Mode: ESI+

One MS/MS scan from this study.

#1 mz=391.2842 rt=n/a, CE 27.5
107.084	17
119.084	16
133.101	25	C10H13+
145.101	28	C11H13+
187.148	28	C14H19+
215.143	47	C15H19O+ (C9H20O3 lost)
233.153	48	C15H21O2+ (C9H18O2 lost)
355.263	15	C24H35O2+ (2 H2O lost)
373.273	100	C24H37O3+ (H2O lost)
391.284	31	C24H39O4+ precursor
Annotation?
Ion formula C24H39O4+; adduct and structure open.
